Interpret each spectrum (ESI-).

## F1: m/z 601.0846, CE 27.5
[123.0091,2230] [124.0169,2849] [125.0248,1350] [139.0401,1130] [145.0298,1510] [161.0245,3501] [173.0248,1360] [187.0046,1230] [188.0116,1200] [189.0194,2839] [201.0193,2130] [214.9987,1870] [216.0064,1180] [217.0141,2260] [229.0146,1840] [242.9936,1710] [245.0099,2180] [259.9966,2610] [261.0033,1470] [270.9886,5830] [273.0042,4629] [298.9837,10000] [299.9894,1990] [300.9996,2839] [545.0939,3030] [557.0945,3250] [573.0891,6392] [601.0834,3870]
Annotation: Ion C27H21O16-, likely [M-H]- of C27H22O16; structure open. Estimated probability 0.97.
Peaks: 124.0169 = C6H4O3-•; 125.0248 = C6H5O3-; 139.0401 = C7H7O3-; 145.0298 = C9H5O2-; 161.0245 = C9H5O3-; 545.0939 = C25H21O14- loss of C2O2; 557.0945 = C26H21O14- loss of CO2; 573.0891 = C26H21O15- loss of CO; 601.0834 = C27H21O16- (precursor)

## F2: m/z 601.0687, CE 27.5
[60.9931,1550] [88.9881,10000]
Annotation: Ion C23H21O19-; neutral C23H22O19, RDBE 13; structure open.
Peaks: 60.9931 = CHO3-; 88.9881 = C2HO4-

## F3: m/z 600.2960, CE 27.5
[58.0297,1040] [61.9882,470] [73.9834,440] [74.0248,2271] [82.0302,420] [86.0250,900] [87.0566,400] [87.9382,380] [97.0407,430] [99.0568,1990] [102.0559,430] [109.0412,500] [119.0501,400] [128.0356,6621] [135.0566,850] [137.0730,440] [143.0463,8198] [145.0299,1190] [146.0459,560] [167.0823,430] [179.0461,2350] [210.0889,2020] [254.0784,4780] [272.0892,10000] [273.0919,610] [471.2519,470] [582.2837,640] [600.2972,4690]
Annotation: Ion C28H46N3O9S-, likely [M-H]- of C28H47N3O9S; structure open. Class: Carboxylic acids and derivatives. Estimated probability 0.96.
Peaks: 58.0297 = C2H4NO-; 74.0248 = C2H4NO2-; 82.0302 = C4H4NO-; 86.0250 = C3H4NO2-; 87.0566 = C3H7N2O-; 97.0407 = C4H5N2O-; 99.0568 = C4H7N2O-; 102.0559 = C4H8NO2-; 109.0412 = C5H5N2O-; 119.0501 = C8H7O-; 128.0356 = C5H6NO3-; 135.0566 = C7H7N2O-; 137.0730 = C7H9N2O-; 143.0463 = C5H7N2O3-; 145.0299 = C9H5O2-; 146.0459 = C5H8NO4-; 167.0823 = C8H11N2O2-; 179.0461 = C8H7N2O3-; 210.0889 = C9H12N3O3-; 254.0784 = C10H12N3O5-; 272.0892 = C10H14N3O6-; 471.2519 = C26H35N2O6-; 600.2972 = C28H46N3O9S- (precursor)

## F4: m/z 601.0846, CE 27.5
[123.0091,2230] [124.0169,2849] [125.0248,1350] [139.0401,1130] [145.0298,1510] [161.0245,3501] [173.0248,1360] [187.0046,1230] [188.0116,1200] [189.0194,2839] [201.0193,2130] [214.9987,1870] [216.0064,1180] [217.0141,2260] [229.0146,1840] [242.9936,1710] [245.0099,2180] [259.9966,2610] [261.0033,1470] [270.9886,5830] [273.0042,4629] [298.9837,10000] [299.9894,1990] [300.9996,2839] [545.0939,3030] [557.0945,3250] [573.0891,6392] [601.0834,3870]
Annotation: Ion C27H21O16-, likely [M-H]- of C27H22O16; structure open. Estimated probability 0.97.
Peaks: 124.0169 = C6H4O3-•; 125.0248 = C6H5O3-; 139.0401 = C7H7O3-; 145.0298 = C9H5O2-; 161.0245 = C9H5O3-; 545.0939 = C25H21O14- loss of C2O2; 557.0945 = C26H21O14- loss of CO2; 573.0891 = C26H21O15- loss of CO; 601.0834 = C27H21O16- (precursor)

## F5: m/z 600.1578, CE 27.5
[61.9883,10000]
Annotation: No confident match or formula.

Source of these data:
Study organism: Persicaria chinensis
Acquired on: Q Exactive
Dataset: Reference metabolome of Persicaria chinensis, several tissues, redundant spectra removed
